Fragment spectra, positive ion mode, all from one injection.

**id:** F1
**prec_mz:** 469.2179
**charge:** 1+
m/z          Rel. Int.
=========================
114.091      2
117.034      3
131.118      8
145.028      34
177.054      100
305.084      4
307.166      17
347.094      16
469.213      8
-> Likely formula C22H32N2O9 ([M+H]+, ion C22H33N2O9+). Eluted at 57 s.
Ranked candidates for C22H32N2O9 [M+H]+: COc1cc(C=CC(=O)NCCCCNC(C)=O)ccc1OC1OC(CO)C(O)C(O)C1O (in silico) 0.23; something else 0.77
Peak formulas, by exact mass: 307.166 C16H23N2O4+; 177.054 C10H9O3+; 145.028 C9H5O2+; 131.118 C6H15N2O+

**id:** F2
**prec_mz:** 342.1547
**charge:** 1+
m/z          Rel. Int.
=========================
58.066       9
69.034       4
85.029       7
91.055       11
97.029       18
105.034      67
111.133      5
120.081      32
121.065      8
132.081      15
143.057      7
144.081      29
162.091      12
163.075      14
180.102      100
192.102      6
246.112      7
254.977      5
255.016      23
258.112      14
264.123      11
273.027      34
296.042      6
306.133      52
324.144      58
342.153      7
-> Likely formula C16H23NO7 ([M+H]+, ion C16H24NO7+). Likely class: Carboxylic acids and derivatives. Eluted at 59 s.
Ranked candidates for C16H23NO7 [M+H]+: COC(=O)C(Cc1ccccc1)NCC(=O)C(O)C(O)C(O)CO 0.20; COC(=O)C(Cc1ccccc1)NCC1(O)OC(CO)C(O)C1O (in silico) 0.06; something else 0.74
Peak formulas, by exact mass: 342.153 precursor; 324.144 C16H22NO6+ (loss of H2O); 306.133 C16H20NO5+ (loss of 2 H2O); 264.123 C14H18NO4+ (loss of C2H6O3); 258.112 C15H16NO3+ (loss of CH8O4); 246.112 C14H16NO3+ (loss of C2H8O4); 192.102 C11H14NO2+; 180.102 C10H14NO2+; 163.075 C10H11O2+; 162.091 C10H12NO+; 144.081 C10H10N+; 132.081 C9H10N+; 121.065 C8H9O+; 120.081 C8H10N+; 105.034 C7H5O+; 97.029 C5H5O2+; 91.055 C7H7+; 85.029 C4H5O2+; 69.034 C4H5O+; 58.066 C3H8N+

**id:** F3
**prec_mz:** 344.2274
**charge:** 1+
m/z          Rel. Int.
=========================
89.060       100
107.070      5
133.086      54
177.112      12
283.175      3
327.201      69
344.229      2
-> heptaethylene glycol, OCCOCCOCCOCCOCCOCCOCCO; C14H30O8, [M+NH4]+. No standard was run. Likely class: Organooxygen compounds. Eluted at 60 s.
Ranked candidates for C14H30O8 [M+NH4]+: heptaethylene glycol, OCCOCCOCCOCCOCCOCCOCCO 0.96; something else 0.04
Peak formulas, by exact mass: 344.229 precursor; 327.201 C14H31O8+ (loss of NH3); 177.112 C8H17O4+; 133.086 C6H13O3+; 107.070 C4H11O3+; 89.060 C4H9O2+

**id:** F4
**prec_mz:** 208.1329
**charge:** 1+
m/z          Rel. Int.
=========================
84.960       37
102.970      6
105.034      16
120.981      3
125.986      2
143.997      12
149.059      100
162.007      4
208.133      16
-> The ion is C12H18NO2+. Eluted at 60 s.
Peak formulas, by exact mass: 208.133 precursor; 149.059 C9H9O2+ (loss of C3H9N); 105.034 C7H5O+

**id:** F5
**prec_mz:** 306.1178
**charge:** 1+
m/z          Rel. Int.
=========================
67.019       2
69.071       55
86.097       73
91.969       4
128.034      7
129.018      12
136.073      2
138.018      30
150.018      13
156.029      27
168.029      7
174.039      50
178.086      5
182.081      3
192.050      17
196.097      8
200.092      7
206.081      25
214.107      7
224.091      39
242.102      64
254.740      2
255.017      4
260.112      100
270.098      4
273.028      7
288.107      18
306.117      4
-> The ion is C12H20NO8+. Likely class: Carboxylic acids and derivatives. Eluted at 61 s.
Peak formulas, by exact mass: 306.117 precursor; 288.107 C12H18NO7+ (loss of H2O); 260.112 C11H18NO6+ (loss of CH2O2); 242.102 C11H16NO5+ (loss of CH2O2 + H2O); 224.091 C11H14NO4+ (loss of CH6O4); 214.107 C10H16NO4+ (loss of C2H4O4); 206.081 C11H12NO3+; 200.092 C9H14NO4+; 196.097 C10H14NO3+; 192.050 C6H10NO6+; 178.086 C10H12NO2+; 174.039 C6H8NO5+; 168.029 C7H6NO4+; 156.029 C6H6NO4+; 150.018 C7H4NO3+; 138.018 C6H4NO3+; 129.018 C5H5O4+; 128.034 C5H6NO3+; 86.097 C5H12N+; 69.071 C5H9+

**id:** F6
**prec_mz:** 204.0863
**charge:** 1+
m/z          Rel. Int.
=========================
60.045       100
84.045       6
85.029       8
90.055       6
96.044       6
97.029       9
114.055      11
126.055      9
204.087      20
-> The ion is C8H14NO5+. Eluted at 62 s.
Peak formulas, by exact mass: 204.087 precursor; 126.055 C6H8NO2+ (loss of C2H6O3); 114.055 C5H8NO2+ (loss of C3H6O3); 97.029 C5H5O2+; 96.044 C5H6NO+; 90.055 C3H8NO2+; 85.029 C4H5O2+; 84.045 C4H6NO+; 60.045 C2H6NO+

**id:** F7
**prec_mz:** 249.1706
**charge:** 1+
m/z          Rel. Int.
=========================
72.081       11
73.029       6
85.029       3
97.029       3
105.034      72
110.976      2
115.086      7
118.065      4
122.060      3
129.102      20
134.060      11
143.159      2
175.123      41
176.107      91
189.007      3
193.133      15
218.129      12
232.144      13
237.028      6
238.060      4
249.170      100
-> Likely formula C13H20N4O ([M+H]+, ion C13H21N4O+). Likely class: Benzene and substituted derivatives. Eluted at 64 s.
Peak formulas, by exact mass: 249.170 precursor; 232.144 C13H18N3O+ (loss of NH3); 218.129 C12H16N3O+ (loss of CH5N); 193.133 C11H17N2O+ (loss of C2H4N2); 176.107 C11H14NO+ (loss of C2H7N3); 175.123 C11H15N2+ (loss of C2H6N2O); 134.060 C8H8NO+; 129.102 C6H13N2O+; 118.065 C8H8N+; 115.086 C5H11N2O+; 105.034 C7H5O+; 72.081 C4H10N+

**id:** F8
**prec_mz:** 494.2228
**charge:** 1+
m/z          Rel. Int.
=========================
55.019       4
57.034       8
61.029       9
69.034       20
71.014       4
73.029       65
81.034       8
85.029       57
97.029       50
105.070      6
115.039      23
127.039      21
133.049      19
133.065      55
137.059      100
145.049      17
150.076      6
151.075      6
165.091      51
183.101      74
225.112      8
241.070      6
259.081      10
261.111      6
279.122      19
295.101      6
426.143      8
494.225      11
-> Likely formula C21H32O12 ([M+NH4]+, ion C21H36NO12+). Eluted at 64 s.
Ranked candidates for C21H32O12 [M+NH4]+: COc1cc(CCCO)ccc1OC1OC(COC2OCC(O)C(O)C2O)C(O)C(O)C1O (in silico) 0.17; something else 0.83
Peak formulas, by exact mass: 494.225 precursor; 295.101 C11H19O9+; 261.111 C15H17O4+; 259.081 C11H15O7+; 225.112 C12H17O4+; 183.101 C10H15O3+; 165.091 C10H13O2+; 151.075 C9H11O2+; 150.076 C5H12NO4+; 145.049 C6H9O4+; 137.059 C8H9O2+; 133.065 C9H9O+; 133.049 C5H9O4+; 127.039 C6H7O3+; 115.039 C5H7O3+; 105.070 C8H9+; 97.029 C5H5O2+; 85.029 C4H5O2+; 81.034 C5H5O+; 73.029 C3H5O2+; 71.014 C3H3O2+; 69.034 C4H5O+; 61.029 C2H5O2+; 57.034 C3H5O+; 55.019 C3H3O+

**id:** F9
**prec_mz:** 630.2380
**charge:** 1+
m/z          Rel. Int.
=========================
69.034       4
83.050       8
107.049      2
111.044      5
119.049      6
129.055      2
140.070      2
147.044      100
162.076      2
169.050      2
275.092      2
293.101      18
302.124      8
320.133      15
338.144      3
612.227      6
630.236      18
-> The ion is C28H40NO15+. Eluted at 64 s.
Peak formulas, by exact mass: 630.236 precursor; 612.227 C28H38NO14+ (loss of H2O); 320.133 C13H22NO8+; 302.124 C13H20NO7+; 293.101 C15H17O6+; 147.044 C9H7O2+; 119.049 C8H7O+; 111.044 C6H7O2+; 83.050 C5H7O+

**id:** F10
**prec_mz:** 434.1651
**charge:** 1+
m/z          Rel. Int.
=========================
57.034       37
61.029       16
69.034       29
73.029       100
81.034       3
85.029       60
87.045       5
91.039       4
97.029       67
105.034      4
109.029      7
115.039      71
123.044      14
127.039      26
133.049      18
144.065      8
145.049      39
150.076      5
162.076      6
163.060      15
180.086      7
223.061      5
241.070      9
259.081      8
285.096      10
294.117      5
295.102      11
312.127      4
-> Likely formula C18H24O11 ([M+NH4]+, ion C18H28NO11+). Likely class: Organooxygen compounds. Eluted at 65 s.
Ranked candidates for C18H24O11 [M+NH4]+: O=C(OC1OC(COC2OCC(O)C(O)C2O)C(O)C(O)C1O)c1ccccc1 0.49; Paeonicluside, O=Cc1ccccc1OC1OC(COC2OCC(O)C(O)C2O)C(O)C(O)C1O 0.07; something else 0.44
Peak formulas, by exact mass: 295.102 C11H19O9+; 285.096 C13H17O7+; 259.081 C11H15O7+; 241.070 C11H13O6+; 223.061 C11H11O5+; 180.086 C6H14NO5+; 163.060 C6H11O5+; 162.076 C6H12NO4+; 150.076 C5H12NO4+; 145.049 C6H9O4+; 133.049 C5H9O4+; 127.039 C6H7O3+; 123.044 C7H7O2+; 115.039 C5H7O3+; 109.029 C6H5O2+; 105.034 C7H5O+; 97.029 C5H5O2+; 91.039 C3H7O3+; 87.045 C4H7O2+; 85.029 C4H5O2+; 73.029 C3H5O2+; 69.034 C4H5O+; 61.029 C2H5O2+; 57.034 C3H5O+

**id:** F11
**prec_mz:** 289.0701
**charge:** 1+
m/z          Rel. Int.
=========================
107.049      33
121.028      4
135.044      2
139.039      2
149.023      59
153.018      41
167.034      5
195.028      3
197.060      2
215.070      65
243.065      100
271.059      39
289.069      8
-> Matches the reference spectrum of Dihydrokaempferol. Formula C15H12O6, ion [M+H]+, structure O=C1c2c(O)cc(O)cc2OC(c2ccc(O)cc2)C1O. Regioisomers cannot be ruled out by MS2. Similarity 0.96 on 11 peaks. Eluted at 65 s.
Peak formulas, by exact mass: 289.069 precursor; 271.059 C15H11O5+ (loss of H2O); 243.065 C14H11O4+ (loss of CH2O2); 215.070 C13H11O3+ (loss of C2H2O3); 197.060 C13H9O2+ (loss of C2H4O4); 195.028 C9H7O5+ (loss of C6H6O); 167.034 C8H7O4+; 153.018 C7H5O4+; 149.023 C8H5O3+; 135.044 C8H7O2+; 121.028 C7H5O2+; 107.049 C7H7O+

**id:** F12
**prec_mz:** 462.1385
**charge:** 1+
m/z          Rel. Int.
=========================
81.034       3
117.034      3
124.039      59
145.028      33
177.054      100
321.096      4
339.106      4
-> Likely formula C22H23NO10 ([M+H]+, ion C22H24NO10+). Likely class: Cinnamic acids and derivatives. Eluted at 66 s.
Ranked candidates for C22H23NO10 [M+H]+: COc1cc(C=CC(=O)OCC2OC(OC(=O)c3cccnc3)C(O)C(O)C2O)ccc1O (in silico) 0.10; COc1cc(C=CC(=O)OCC2OC([n+]3cccc(C(=O)[O-])c3)C(O)C(O)C2O)ccc1O (in silico) 0.06; something else 0.84
Peak formulas, by exact mass: 321.096 C16H17O7+; 177.054 C10H9O3+; 145.028 C9H5O2+; 124.039 C6H6NO2+

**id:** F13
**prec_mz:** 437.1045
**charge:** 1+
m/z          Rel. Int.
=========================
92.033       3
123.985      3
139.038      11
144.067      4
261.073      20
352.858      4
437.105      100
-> Likely formula C18H22O11 ([M+Na]+, ion C18H22NaO11+). Likely class: Organooxygen compounds. This ion alone may not settle the call. Eluted at 67 s.
Peak formulas, by exact mass: 437.105 precursor; 261.073 C12H14NaO5+; 139.038 C7H7O3+

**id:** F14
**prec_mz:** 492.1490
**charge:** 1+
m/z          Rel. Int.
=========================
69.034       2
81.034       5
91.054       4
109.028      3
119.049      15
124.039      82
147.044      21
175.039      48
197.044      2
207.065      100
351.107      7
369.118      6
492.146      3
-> Likely formula C23H25NO11 ([M+H]+, ion C23H26NO11+). Eluted at 67 s.
Ranked candidates for C23H25NO11 [M+H]+: COc1cc(C=CC(=O)OCC2OC(OC(=O)c3cccnc3)C(O)C(O)C2O)cc(OC)c1O (in silico) 0.21; something else 0.79
Peak formulas, by exact mass: 492.146 precursor; 369.118 C17H21O9+; 351.107 C17H19O8+; 207.065 C11H11O4+; 175.039 C10H7O3+; 147.044 C9H7O2+; 124.039 C6H6NO2+; 119.049 C8H7O+; 91.054 C7H7+; 81.034 C5H5O+

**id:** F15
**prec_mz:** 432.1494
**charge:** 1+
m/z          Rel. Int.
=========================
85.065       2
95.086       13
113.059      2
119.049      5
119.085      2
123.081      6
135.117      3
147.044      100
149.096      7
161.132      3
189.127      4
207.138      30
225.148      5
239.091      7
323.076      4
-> Likely formula C18H22O11 ([M+NH4]+, ion C18H26NO11+). Likely class: Organooxygen compounds. Eluted at 67 s.
Ranked candidates for C18H22O11 [M+NH4]+: O=C(C=Cc1ccc(OC2OC(C(=O)O)C(O)C(O)C2O)cc1)OCC(O)CO (in silico) 0.14; something else 0.86
Peak formulas, by exact mass: 239.091 C12H15O5+; 225.148 C13H21O3+; 207.138 C13H19O2+; 189.127 C13H17O+; 149.096 C10H13O+; 147.044 C9H7O2+; 123.081 C8H11O+; 119.049 C8H7O+; 95.086 C7H11+

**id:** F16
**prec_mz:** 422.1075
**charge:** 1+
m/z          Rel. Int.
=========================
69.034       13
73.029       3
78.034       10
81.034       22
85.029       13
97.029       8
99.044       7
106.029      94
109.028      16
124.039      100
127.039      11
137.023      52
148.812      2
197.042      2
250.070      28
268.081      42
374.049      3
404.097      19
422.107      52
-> Likely formula C19H19NO10 ([M+H]+, ion C19H20NO10+). Eluted at 68 s.
Peak formulas, by exact mass: 422.107 precursor; 404.097 C19H18NO9+ (loss of H2O); 268.081 C12H14NO6+; 250.070 C12H12NO5+; 137.023 C7H5O3+; 127.039 C6H7O3+; 124.039 C6H6NO2+; 109.028 C6H5O2+; 106.029 C6H4NO+; 99.044 C5H7O2+; 97.029 C5H5O2+; 85.029 C4H5O2+; 81.034 C5H5O+; 78.034 C5H4N+; 69.034 C4H5O+

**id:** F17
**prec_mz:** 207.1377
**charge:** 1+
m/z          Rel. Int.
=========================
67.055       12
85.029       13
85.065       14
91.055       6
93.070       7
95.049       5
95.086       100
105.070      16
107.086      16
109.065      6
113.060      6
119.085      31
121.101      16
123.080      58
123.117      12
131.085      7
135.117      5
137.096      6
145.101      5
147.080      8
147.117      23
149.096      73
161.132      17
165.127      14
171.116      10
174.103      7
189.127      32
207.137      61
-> The ion is C13H19O2+. Eluted at 68 s.
Peak formulas, by exact mass: 207.137 precursor; 189.127 C13H17O+ (loss of H2O); 171.116 C13H15+ (loss of 2 H2O); 165.127 C11H17O+ (loss of C2H2O); 161.132 C12H17+ (loss of CH2O2); 149.096 C10H13O+ (loss of C3H6O); 147.117 C11H15+ (loss of C2H4O2); 147.080 C10H11O+ (loss of C3H8O); 145.101 C11H13+ (loss of C2H6O2); 137.096 C9H13O+ (loss of C4H6O); 135.117 C10H15+ (loss of C3H4O2); 131.085 C10H11+ (loss of C3H8O2); 123.117 C9H15+ (loss of C4H4O2); 123.080 C8H11O+ (loss of C5H8O); 121.101 C9H13+ (loss of C4H6O2); 119.085 C9H11+ (loss of C4H8O2); 113.060 C6H9O2+ (loss of C7H10); 109.065 C7H9O+ (loss of C6H10O); 107.086 C8H11+; 105.070 C8H9+; 95.086 C7H11+; 95.049 C6H7O+; 93.070 C7H9+; 91.055 C7H7+; 85.065 C5H9O+; 85.029 C4H5O2+; 67.055 C5H7+

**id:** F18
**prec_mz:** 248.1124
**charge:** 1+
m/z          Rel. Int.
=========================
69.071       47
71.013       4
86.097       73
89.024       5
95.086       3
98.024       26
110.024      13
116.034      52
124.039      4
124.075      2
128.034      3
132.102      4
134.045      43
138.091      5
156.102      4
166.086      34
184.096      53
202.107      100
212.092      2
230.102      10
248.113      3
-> Level 3: related to the [M+H]+ ion of 2-(3-carboxypropanoylamino)-3-methylpentanoic acid, CCC(C)C(NC(=O)CCC(=O)O)C(=O)O, with +O (+15.9949 Da). Formula C10H17NO6, [M+H]+. Treat the relationship as a lead only. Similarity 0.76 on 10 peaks. Eluted at 69 s.
Peak formulas, by exact mass: 248.113 precursor; 230.102 C10H16NO5+ (loss of H2O); 202.107 C9H16NO4+ (loss of CH2O2); 184.096 C9H14NO3+ (loss of CH2O2 + H2O); 134.045 C4H8NO4+; 132.102 C6H14NO2+; 116.034 C4H6NO3+; 89.024 C3H5O3+; 86.097 C5H12N+; 71.013 C3H3O2+; 69.071 C5H9+

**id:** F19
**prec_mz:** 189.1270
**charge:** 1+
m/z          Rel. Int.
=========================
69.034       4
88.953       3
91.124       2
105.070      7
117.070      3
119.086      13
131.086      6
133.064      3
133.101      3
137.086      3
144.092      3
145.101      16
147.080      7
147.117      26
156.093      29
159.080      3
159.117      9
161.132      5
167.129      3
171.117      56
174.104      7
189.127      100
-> The ion is C13H17O+. Eluted at 69 s.
Peak formulas, by exact mass: 189.127 precursor; 174.104 C12H14O+•; 171.117 C13H15+ (loss of H2O); 161.132 C12H17+ (loss of CO); 159.117 C12H15+ (loss of CH2O); 159.080 C11H11O+ (loss of C2H6); 156.093 C12H12+•; 147.117 C11H15+ (loss of C2H2O); 147.080 C10H11O+ (loss of C3H6); 145.101 C11H13+ (loss of C2H4O); 133.101 C10H13+ (loss of C3H4O); 133.064 C9H9O+ (loss of C4H8); 131.086 C10H11+ (loss of C3H6O); 119.086 C9H11+ (loss of C4H6O); 117.070 C9H9+ (loss of C4H8O); 105.070 C8H9+ (loss of C5H8O); 69.034 C4H5O+

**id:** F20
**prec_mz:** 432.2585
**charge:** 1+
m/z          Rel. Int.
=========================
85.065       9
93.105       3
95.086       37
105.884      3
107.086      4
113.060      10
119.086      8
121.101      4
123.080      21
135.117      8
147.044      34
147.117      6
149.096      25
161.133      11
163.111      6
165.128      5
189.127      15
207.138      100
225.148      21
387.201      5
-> Likely formula C21H34O8 ([M+NH4]+, ion C21H38NO8+). Eluted at 69 s.
Peak formulas, by exact mass: 387.201 C19H31O8+ (loss of C2H7N); 225.148 C13H21O3+; 207.138 C13H19O2+; 189.127 C13H17O+; 165.128 C11H17O+; 161.133 C12H17+; 149.096 C10H13O+; 147.117 C11H15+; 147.044 C9H7O2+; 135.117 C10H15+; 123.080 C8H11O+; 121.101 C9H13+; 119.086 C9H11+; 113.060 C6H9O2+; 95.086 C7H11+; 85.065 C5H9O+

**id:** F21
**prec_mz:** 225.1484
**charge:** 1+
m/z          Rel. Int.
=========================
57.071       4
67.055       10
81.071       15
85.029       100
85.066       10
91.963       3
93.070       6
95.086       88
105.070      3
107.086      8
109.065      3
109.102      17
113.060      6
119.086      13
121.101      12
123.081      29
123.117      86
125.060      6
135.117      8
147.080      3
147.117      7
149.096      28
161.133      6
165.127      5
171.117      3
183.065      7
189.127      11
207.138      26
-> The ion is C13H21O3+. Eluted at 69 s.
Peak formulas, by exact mass: 207.138 C13H19O2+ (loss of H2O); 189.127 C13H17O+ (loss of 2 H2O); 165.127 C11H17O+ (loss of C2H4O2); 161.133 C12H17+ (loss of CH2O2 + H2O); 149.096 C10H13O+ (loss of C3H8O2); 147.117 C11H15+ (loss of C2H6O3); 135.117 C10H15+ (loss of C3H6O3); 125.060 C7H9O2+; 123.117 C9H15+; 123.081 C8H11O+; 121.101 C9H13+; 119.086 C9H11+; 113.060 C6H9O2+; 109.102 C8H13+; 107.086 C8H11+; 95.086 C7H11+; 93.070 C7H9+; 85.066 C5H9O+; 85.029 C4H5O2+; 81.071 C6H9+; 67.055 C5H7+; 57.071 C4H9+

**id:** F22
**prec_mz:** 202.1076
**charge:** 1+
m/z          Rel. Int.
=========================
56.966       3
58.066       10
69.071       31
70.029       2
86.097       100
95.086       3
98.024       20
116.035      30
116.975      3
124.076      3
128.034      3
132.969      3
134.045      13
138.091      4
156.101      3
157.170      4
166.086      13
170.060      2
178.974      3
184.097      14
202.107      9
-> The ion is C9H16NO4+. Possibly formed in the source. Co-elutes with F18, which gives this ion as a fragment: possibly formed in the source. Eluted at 70 s.
Peak formulas, by exact mass: 202.107 precursor; 184.097 C9H14NO3+ (loss of H2O); 166.086 C9H12NO2+ (loss of 2 H2O); 134.045 C4H8NO4+ (loss of C5H8); 116.035 C4H6NO3+ (loss of C5H10O); 98.024 C4H4NO2+; 86.097 C5H12N+; 69.071 C5H9+; 58.066 C3H8N+

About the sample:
Species: Solanum tuberosum
MS platform: Orbitrap
Study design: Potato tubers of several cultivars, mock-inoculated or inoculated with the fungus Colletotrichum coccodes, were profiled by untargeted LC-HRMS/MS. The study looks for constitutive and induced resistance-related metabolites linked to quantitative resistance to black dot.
Material: tuber skin (periderm)
Extract: methanol with 1% acetic acid
Keywords: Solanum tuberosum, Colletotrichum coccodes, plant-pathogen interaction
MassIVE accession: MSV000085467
